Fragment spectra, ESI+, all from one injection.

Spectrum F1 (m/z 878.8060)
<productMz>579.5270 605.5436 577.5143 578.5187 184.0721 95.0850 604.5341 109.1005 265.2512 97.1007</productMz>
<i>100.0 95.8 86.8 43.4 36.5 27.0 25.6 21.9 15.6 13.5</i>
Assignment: [M+NH4]+ of TG 52:1, C55H104O6 (rule-based lipid annotation). It comes off at 73.8 min.
Peak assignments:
577.5143: C37H69O4+
265.2512: C18H33O+
109.1005: C8H13+
97.1007: C7H13+
95.0850: C7H11+

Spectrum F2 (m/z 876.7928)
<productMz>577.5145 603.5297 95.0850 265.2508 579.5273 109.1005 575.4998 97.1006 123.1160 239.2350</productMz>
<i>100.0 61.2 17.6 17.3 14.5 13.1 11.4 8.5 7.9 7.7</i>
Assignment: [M+NH4]+ of TG 52:2, C55H102O6 (rule-based lipid annotation). It comes off at 73.9 min.
Peak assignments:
603.5297: C39H71O4+
577.5145: C37H69O4+
575.4998: C37H67O4+
265.2508: C18H33O+
239.2350: C16H31O+
123.1160: C9H15+
109.1005: C8H13+
97.1006: C7H13+
95.0850: C7H11+

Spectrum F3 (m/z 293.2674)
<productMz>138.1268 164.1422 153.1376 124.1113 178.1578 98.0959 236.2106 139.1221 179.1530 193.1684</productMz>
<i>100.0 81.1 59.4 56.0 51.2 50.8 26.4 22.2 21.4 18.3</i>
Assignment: C17H33N4+; most likely C17H32N4 as [M+H]+. No structure assigned. It comes off at 74.1 min.
Peak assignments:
236.2106: C14H26N3+
193.1684: C12H21N2+
179.1530: C11H19N2+
178.1578: C12H20N+
164.1422: C11H18N+
153.1376: C9H17N2+
139.1221: C8H15N2+
138.1268: C9H16N+
124.1113: C8H14N+
98.0959: C6H12N+

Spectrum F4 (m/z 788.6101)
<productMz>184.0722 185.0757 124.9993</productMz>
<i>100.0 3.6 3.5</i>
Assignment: C44H87NO8P+; most likely C44H86NO8P as [M+H]+. No structure assigned. Likely class: Glycerophospholipids. It comes off at 74.2 min.
Peak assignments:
184.0722: C5H15NO4P+

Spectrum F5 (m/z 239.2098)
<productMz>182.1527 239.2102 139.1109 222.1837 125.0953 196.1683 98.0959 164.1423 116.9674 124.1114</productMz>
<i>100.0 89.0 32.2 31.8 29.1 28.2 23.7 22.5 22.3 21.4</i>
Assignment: C14H27N2O+; most likely C14H26N2O as [M+H]+. No structure assigned. It comes off at 74.3 min.
Peak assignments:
239.2102: C14H27N2O+ precursor
222.1837: C14H24NO+
196.1683: C12H22NO+
182.1527: C11H20NO+
164.1423: C11H18N+
139.1109: C9H15O+
125.0953: C8H13O+
124.1114: C8H14N+
98.0959: C6H12N+

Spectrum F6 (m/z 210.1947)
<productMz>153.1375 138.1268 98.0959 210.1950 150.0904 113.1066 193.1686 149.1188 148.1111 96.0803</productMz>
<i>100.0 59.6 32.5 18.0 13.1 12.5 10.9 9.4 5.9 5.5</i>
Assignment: C12H24N3+; most likely C12H23N3 as [M+H]+. No structure assigned. It comes off at 74.3 min.
Peak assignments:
210.1950: C12H24N3+ precursor
193.1686: C12H21N2+
153.1375: C9H17N2+
138.1268: C9H16N+
113.1066: C6H13N2+
98.0959: C6H12N+
96.0803: C6H10N+

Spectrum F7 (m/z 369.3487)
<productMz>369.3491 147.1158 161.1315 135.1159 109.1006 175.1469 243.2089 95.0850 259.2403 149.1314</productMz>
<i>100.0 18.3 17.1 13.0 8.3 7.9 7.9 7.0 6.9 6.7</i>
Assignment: The ion is C27H45+. Likely class: Steroids and steroid derivatives. It comes off at 74.3 min.
Peak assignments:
369.3491: C27H45+ precursor
259.2403: C19H31+
243.2089: C18H27+
175.1469: C13H19+
161.1315: C12H17+
149.1314: C11H17+
147.1158: C11H15+
135.1159: C10H15+
109.1006: C8H13+
95.0850: C7H11+

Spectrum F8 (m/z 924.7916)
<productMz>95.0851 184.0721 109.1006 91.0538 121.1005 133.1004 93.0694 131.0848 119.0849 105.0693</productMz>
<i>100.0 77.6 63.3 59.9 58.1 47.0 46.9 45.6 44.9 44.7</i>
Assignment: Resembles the [M+NH4]+ spectrum of TG 60:7 (m/z 978.8484); the precursor differs by -C4H6. Ion C59H106NO6+, neutral C59H102O6. It comes off at 74.6 min.
Peak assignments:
133.1004: C10H13+
131.0848: C10H11+
121.1005: C9H13+
119.0849: C9H11+
109.1006: C8H13+
105.0693: C8H9+
95.0851: C7H11+
93.0694: C7H9+
91.0538: C7H7+

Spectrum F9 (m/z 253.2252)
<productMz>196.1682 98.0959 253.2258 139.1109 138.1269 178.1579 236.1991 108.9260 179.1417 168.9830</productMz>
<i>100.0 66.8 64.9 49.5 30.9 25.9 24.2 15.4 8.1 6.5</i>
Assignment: The ion is C15H29N2O+. It comes off at 74.7 min.
Peak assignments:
253.2258: C15H29N2O+ precursor
236.1991: C15H26NO+
196.1682: C12H22NO+
179.1417: C12H19O+
178.1579: C12H20N+
139.1109: C9H15O+
138.1269: C9H16N+
98.0959: C6H12N+

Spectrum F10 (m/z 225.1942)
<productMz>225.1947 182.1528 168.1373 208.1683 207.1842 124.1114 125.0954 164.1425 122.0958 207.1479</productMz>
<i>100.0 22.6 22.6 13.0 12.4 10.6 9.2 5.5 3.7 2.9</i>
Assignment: C13H25N2O+; most likely C13H24N2O as [M+H]+. No structure assigned. It comes off at 74.8 min.
Peak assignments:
225.1947: C13H25N2O+ precursor
208.1683: C13H22NO+
207.1842: C13H23N2+
182.1528: C11H20NO+
168.1373: C10H18NO+
164.1425: C11H18N+
125.0954: C8H13O+
124.1114: C8H14N+
122.0958: C8H12N+

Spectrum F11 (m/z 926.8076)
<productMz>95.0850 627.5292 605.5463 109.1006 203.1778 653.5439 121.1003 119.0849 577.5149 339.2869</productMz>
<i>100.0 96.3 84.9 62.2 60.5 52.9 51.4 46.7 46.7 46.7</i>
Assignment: triacylglycerol; TG 56:5; C59H104O6; [M+NH4]+. It comes off at 74.9 min.
Peak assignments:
653.5439: C43H73O4+
627.5292: C41H71O4+
605.5463: C39H73O4+
577.5149: C37H69O4+
339.2869: C21H39O3+
203.1778: C15H23+
121.1003: C9H13+
119.0849: C9H11+
109.1006: C8H13+
95.0850: C7H11+

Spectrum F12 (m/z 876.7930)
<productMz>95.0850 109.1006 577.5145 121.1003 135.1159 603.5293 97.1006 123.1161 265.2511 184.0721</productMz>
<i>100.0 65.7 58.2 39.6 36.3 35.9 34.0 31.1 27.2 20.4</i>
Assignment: [M+NH4]+ of TG 52:2, C55H102O6 (rule-based lipid annotation). Only the total of carbons and double bonds is known. It comes off at 75.0 min.
Peak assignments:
603.5293: C39H71O4+
577.5145: C37H69O4+
265.2511: C18H33O+
135.1159: C10H15+
123.1161: C9H15+
121.1003: C9H13+
109.1006: C8H13+
97.1006: C7H13+
95.0850: C7H11+

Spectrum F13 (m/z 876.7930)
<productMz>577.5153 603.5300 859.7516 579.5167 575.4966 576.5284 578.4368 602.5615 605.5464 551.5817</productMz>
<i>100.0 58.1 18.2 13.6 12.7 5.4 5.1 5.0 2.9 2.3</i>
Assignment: Lipid: TG 52:2 (C55H102O6, [M+NH4]+). Only the total of carbons and double bonds is known. It comes off at 75.0 min.
Peak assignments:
603.5300: C39H71O4+
577.5153: C37H69O4+

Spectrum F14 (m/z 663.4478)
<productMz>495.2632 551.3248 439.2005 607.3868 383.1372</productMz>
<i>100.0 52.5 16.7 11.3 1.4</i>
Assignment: C42H63O4P, seen as [M+H]+. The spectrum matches Tris(2,4-di-tert-butylphenyl)phosphate, CC(C)(C)c1ccc(OP(=O)(Oc2ccc(C(C)(C)C)cc2C(C)(C)C)Oc2ccc(C(C)(C)C)cc2C(C)(C)C)c(C(C)(C)C)c1 (MSI level 2). Isomers are not excluded. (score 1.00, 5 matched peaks). It comes off at 75.0 min.
Peak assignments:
607.3868: C38H56O4P+
551.3248: C34H48O4P+
495.2632: C30H40O4P+
439.2005: C26H32O4P+
383.1372: C22H24O4P+

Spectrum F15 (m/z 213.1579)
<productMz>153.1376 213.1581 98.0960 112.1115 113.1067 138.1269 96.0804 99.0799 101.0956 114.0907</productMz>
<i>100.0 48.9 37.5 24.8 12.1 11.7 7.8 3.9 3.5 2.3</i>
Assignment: The ion is C11H21N2O2+. It comes off at 75.0 min.
Peak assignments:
213.1581: C11H21N2O2+ precursor
153.1376: C9H17N2+
138.1269: C9H16N+
113.1067: C6H13N2+
112.1115: C7H14N+
98.0960: C6H12N+
96.0804: C6H10N+

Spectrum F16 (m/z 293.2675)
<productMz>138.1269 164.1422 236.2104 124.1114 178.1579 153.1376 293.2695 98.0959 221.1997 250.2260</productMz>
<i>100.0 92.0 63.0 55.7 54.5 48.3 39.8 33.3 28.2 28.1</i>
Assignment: C17H33N4+; most likely C17H32N4 as [M+H]+. No structure assigned. It comes off at 75.1 min.
Peak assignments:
293.2695: C17H33N4+ precursor
250.2260: C15H28N3+
236.2104: C14H26N3+
221.1997: C14H25N2+
178.1579: C12H20N+
164.1422: C11H18N+
153.1376: C9H17N2+
138.1269: C9H16N+
124.1114: C8H14N+
98.0959: C6H12N+

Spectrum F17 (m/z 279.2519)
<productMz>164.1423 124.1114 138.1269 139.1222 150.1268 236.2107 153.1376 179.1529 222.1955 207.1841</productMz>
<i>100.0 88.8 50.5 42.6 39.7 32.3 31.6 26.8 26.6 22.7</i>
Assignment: C16H31N4+; most likely C16H30N4 as [M+H]+. No structure assigned. It comes off at 75.2 min.
Peak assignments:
236.2107: C14H26N3+
222.1955: C13H24N3+
207.1841: C13H23N2+
179.1529: C11H19N2+
164.1423: C11H18N+
153.1376: C9H17N2+
150.1268: C10H16N+
139.1222: C8H15N2+
138.1269: C9H16N+
124.1114: C8H14N+

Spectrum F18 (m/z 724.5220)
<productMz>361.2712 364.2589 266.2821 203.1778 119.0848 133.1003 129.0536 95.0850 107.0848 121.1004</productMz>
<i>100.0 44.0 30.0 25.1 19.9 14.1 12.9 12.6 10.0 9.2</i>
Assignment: The ion is C41H75NO7P+. Likely class: Glycerophospholipids. It comes off at 75.3 min.
Peak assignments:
364.2589: C18H39NO4P+
361.2712: C23H37O3+
266.2821: C18H36N+
203.1778: C15H23+
133.1003: C10H13+
129.0536: C6H9O3+
121.1004: C9H13+
119.0848: C9H11+
107.0848: C8H11+
95.0850: C7H11+

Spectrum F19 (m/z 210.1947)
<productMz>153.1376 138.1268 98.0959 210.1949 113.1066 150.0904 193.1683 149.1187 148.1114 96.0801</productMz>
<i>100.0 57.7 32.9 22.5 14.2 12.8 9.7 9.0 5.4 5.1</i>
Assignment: C12H24N3+; most likely C12H23N3 as [M+H]+. No structure assigned. It comes off at 75.3 min.
Peak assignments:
210.1949: C12H24N3+ precursor
193.1683: C12H21N2+
153.1376: C9H17N2+
138.1268: C9H16N+
113.1066: C6H13N2+
98.0959: C6H12N+
96.0801: C6H10N+

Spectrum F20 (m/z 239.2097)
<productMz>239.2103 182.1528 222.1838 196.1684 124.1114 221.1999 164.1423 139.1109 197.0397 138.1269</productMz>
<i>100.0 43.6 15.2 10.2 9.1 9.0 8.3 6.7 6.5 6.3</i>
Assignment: C14H27N2O+; most likely C14H26N2O as [M+H]+. No structure assigned. It comes off at 75.4 min.
Peak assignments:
239.2103: C14H27N2O+ precursor
222.1838: C14H24NO+
221.1999: C14H25N2+
196.1684: C12H22NO+
182.1528: C11H20NO+
164.1423: C11H18N+
139.1109: C9H15O+
138.1269: C9H16N+
124.1114: C8H14N+

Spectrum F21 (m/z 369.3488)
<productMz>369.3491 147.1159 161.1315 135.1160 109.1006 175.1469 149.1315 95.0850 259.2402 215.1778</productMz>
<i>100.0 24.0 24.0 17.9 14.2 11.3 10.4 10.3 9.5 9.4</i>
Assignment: The ion is C27H45+. It comes off at 75.4 min.
Peak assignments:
369.3491: C27H45+ precursor
259.2402: C19H31+
215.1778: C16H23+
175.1469: C13H19+
161.1315: C12H17+
149.1315: C11H17+
147.1159: C11H15+
135.1160: C10H15+
109.1006: C8H13+
95.0850: C7H11+

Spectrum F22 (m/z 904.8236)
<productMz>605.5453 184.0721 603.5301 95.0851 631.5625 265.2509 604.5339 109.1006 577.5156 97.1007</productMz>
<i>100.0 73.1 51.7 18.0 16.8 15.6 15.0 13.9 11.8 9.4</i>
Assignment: triacylglycerol; TG 54:2; C57H106O6; [M+NH4]+. It comes off at 75.4 min.
Peak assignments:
631.5625: C41H75O4+
605.5453: C39H73O4+
603.5301: C39H71O4+
577.5156: C37H69O4+
265.2509: C18H33O+
109.1006: C8H13+
97.1007: C7H13+
95.0851: C7H11+

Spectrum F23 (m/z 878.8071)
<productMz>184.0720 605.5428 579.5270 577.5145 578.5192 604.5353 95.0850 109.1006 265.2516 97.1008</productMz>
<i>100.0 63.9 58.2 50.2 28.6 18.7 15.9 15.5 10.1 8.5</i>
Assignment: Level 3: TG 52:1 | C55H104O6 | [M+NH4]+. Only the total of carbons and double bonds is known. It comes off at 75.5 min.
Peak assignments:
577.5145: C37H69O4+
265.2516: C18H33O+
109.1006: C8H13+
97.1008: C7H13+
95.0850: C7H11+

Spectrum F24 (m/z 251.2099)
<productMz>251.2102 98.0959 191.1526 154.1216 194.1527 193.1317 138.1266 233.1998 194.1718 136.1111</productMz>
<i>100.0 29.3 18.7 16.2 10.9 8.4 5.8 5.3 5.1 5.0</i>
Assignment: Best formula C15H26N2O as [M+H]+; not identified further. It comes off at 75.5 min.
Peak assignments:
251.2102: C15H27N2O+ precursor
233.1998: C15H25N2+
194.1527: C12H20NO+
193.1317: C11H17N2O+
191.1526: C12H19N2+
154.1216: C9H16NO+
138.1266: C9H16N+
136.1111: C9H14N+
98.0959: C6H12N+

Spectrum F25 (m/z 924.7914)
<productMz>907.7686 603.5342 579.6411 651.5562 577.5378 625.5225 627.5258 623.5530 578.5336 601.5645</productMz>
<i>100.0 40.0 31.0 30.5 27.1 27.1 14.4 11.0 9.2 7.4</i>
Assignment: The ion is C57H107NNaO6+. This ion alone may not settle the call. It comes off at 75.7 min.
Peak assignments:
907.7686: C57H104NaO6+
627.5258: C39H72NaO4+
623.5530: C37H76NaO5+
579.6411: C40H83O+

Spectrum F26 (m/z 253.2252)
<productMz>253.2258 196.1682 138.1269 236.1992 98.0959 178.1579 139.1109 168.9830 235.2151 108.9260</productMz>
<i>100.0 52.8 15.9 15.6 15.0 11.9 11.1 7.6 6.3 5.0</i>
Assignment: The ion is C15H29N2O+. It comes off at 75.7 min.
Peak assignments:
253.2258: C15H29N2O+ precursor
236.1992: C15H26NO+
235.2151: C15H27N2+
196.1682: C12H22NO+
178.1579: C12H20N+
139.1109: C9H15O+
138.1269: C9H16N+
98.0959: C6H12N+

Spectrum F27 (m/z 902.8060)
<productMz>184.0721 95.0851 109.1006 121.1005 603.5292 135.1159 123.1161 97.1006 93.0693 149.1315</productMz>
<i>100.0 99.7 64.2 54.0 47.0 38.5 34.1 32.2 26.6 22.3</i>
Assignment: [M+NH4]+ of TG 54:3, C57H104O6 (rule-based lipid annotation). Only the total of carbons and double bonds is known. It comes off at 75.8 min.
Peak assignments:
603.5292: C39H71O4+
149.1315: C11H17+
135.1159: C10H15+
123.1161: C9H15+
121.1005: C9H13+
109.1006: C8H13+
97.1006: C7H13+
95.0851: C7H11+
93.0693: C7H9+

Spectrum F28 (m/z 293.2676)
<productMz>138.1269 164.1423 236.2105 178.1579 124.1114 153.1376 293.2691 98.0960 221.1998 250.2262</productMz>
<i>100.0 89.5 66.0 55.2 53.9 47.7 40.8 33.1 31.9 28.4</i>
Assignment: C17H33N4+; most likely C17H32N4 as [M+H]+. No structure assigned. It comes off at 76.1 min.
Peak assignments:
293.2691: C17H33N4+ precursor
250.2262: C15H28N3+
236.2105: C14H26N3+
221.1998: C14H25N2+
178.1579: C12H20N+
164.1423: C11H18N+
153.1376: C9H17N2+
138.1269: C9H16N+
124.1114: C8H14N+
98.0960: C6H12N+

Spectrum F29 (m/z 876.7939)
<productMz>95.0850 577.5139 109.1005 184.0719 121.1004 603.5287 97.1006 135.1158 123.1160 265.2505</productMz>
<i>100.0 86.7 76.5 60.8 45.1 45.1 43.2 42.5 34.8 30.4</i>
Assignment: [M+NH4]+ of TG 52:2, C55H102O6 (rule-based lipid annotation). It comes off at 76.2 min.
Peak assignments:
603.5287: C39H71O4+
577.5139: C37H69O4+
265.2505: C18H33O+
135.1158: C10H15+
123.1160: C9H15+
121.1004: C9H13+
109.1005: C8H13+
97.1006: C7H13+
95.0850: C7H11+

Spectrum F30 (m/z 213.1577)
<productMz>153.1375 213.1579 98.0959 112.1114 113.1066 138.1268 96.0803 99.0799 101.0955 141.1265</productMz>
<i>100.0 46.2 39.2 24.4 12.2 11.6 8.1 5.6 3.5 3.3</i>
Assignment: The ion is C11H21N2O2+. It comes off at 76.2 min.
Peak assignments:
213.1579: C11H21N2O2+ precursor
153.1375: C9H17N2+
138.1268: C9H16N+
113.1066: C6H13N2+
112.1114: C7H14N+
99.0799: C6H11O+
98.0959: C6H12N+
96.0803: C6H10N+

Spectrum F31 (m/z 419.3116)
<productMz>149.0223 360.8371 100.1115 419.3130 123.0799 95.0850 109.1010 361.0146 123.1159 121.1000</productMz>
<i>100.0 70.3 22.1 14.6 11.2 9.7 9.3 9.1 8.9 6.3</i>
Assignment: C26H43O4+; most likely C26H42O4 as [M+H]+. No structure assigned. Likely class: Benzene and substituted derivatives. It comes off at 76.3 min.
Peak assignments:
419.3130: C26H43O4+ precursor
149.0223: C8H5O3+
123.1159: C9H15+
123.0799: C8H11O+
121.1000: C9H13+
109.1010: C8H13+
95.0850: C7H11+
Candidates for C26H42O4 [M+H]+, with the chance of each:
30% Diisononyl phthalate, CC(C)CCCCCCOC(=O)c1ccccc1C(=O)OCCCCCCC(C)C
4% Octyl decyl phthalate, CCCCCCCCCCOC(=O)c1ccccc1C(=O)OCCCCCCCC
3% Dinonyl phthalate, CCCCCCCCCOC(=O)c1ccccc1C(=O)OCCCCCCCCC
63% none of these

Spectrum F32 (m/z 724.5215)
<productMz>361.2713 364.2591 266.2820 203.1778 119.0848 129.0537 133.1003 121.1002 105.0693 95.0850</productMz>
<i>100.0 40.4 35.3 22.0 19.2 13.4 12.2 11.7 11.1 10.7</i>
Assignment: The ion is C41H75NO7P+. It comes off at 76.3 min.
Peak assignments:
364.2591: C18H39NO4P+
361.2713: C23H37O3+
266.2820: C18H36N+
203.1778: C15H23+
133.1003: C10H13+
129.0537: C6H9O3+
121.1002: C9H13+
119.0848: C9H11+
105.0693: C8H9+
95.0850: C7H11+

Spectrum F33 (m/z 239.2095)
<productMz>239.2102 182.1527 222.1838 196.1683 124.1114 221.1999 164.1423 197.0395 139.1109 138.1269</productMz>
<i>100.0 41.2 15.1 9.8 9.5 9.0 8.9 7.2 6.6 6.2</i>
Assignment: C14H27N2O+; most likely C14H26N2O as [M+H]+. No structure assigned. It comes off at 76.4 min.
Peak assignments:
239.2102: C14H27N2O+ precursor
222.1838: C14H24NO+
221.1999: C14H25N2+
196.1683: C12H22NO+
182.1527: C11H20NO+
164.1423: C11H18N+
139.1109: C9H15O+
138.1269: C9H16N+
124.1114: C8H14N+

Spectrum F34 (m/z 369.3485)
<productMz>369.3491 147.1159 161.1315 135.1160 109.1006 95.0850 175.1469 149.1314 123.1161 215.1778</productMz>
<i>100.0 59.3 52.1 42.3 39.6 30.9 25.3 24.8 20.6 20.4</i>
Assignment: The ion is C27H45+. Likely class: Steroids and steroid derivatives. It comes off at 76.5 min.
Peak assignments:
369.3491: C27H45+ precursor
215.1778: C16H23+
175.1469: C13H19+
161.1315: C12H17+
149.1314: C11H17+
147.1159: C11H15+
135.1160: C10H15+
123.1161: C9H15+
109.1006: C8H13+
95.0850: C7H11+

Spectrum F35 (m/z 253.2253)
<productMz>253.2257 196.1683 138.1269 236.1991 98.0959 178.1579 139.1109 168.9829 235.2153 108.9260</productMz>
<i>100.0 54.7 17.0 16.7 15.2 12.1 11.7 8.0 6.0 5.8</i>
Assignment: The ion is C15H29N2O+. It comes off at 76.8 min.
Peak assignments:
253.2257: C15H29N2O+ precursor
236.1991: C15H26NO+
235.2153: C15H27N2+
196.1683: C12H22NO+
178.1579: C12H20N+
139.1109: C9H15O+
138.1269: C9H16N+
98.0959: C6H12N+

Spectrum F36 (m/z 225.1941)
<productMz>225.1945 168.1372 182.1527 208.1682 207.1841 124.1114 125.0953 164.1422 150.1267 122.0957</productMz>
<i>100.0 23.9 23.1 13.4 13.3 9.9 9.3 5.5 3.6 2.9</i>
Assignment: C13H25N2O+; most likely C13H24N2O as [M+H]+. No structure assigned. It comes off at 77.0 min.
Peak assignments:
225.1945: C13H25N2O+ precursor
208.1682: C13H22NO+
207.1841: C13H23N2+
182.1527: C11H20NO+
168.1372: C10H18NO+
164.1422: C11H18N+
150.1267: C10H16N+
125.0953: C8H13O+
124.1114: C8H14N+
122.0957: C8H12N+

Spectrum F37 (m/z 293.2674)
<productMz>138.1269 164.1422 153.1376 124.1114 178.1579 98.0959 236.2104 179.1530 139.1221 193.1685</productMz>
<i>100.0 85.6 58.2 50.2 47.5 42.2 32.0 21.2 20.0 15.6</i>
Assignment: C17H33N4+; most likely C17H32N4 as [M+H]+. No structure assigned. It comes off at 77.2 min.
Peak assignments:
236.2104: C14H26N3+
193.1685: C12H21N2+
179.1530: C11H19N2+
178.1579: C12H20N+
164.1422: C11H18N+
153.1376: C9H17N2+
139.1221: C8H15N2+
138.1269: C9H16N+
124.1114: C8H14N+
98.0959: C6H12N+

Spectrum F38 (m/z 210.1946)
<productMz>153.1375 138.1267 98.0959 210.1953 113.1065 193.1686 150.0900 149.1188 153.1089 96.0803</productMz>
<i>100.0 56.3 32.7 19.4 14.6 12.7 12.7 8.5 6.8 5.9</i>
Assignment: C12H24N3+; most likely C12H23N3 as [M+H]+. No structure assigned. It comes off at 77.3 min.
Peak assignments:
210.1953: C12H24N3+ precursor
193.1686: C12H21N2+
153.1375: C9H17N2+
138.1267: C9H16N+
113.1065: C6H13N2+
98.0959: C6H12N+
96.0803: C6H10N+

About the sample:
Source: Mus musculus
Study design: Lipidomics of mouse lungs during normal postnatal development, comparing post-natal day 7, day 14 and adult animals. Lipid fractions from a modified Folch extraction were analysed by LC-MS/MS.
Sample: material: lung; method: LC-MS/MS lipidomics, HSS T3 column, Velos Orbitrap, positive mode; strain: C57BL/6J
Data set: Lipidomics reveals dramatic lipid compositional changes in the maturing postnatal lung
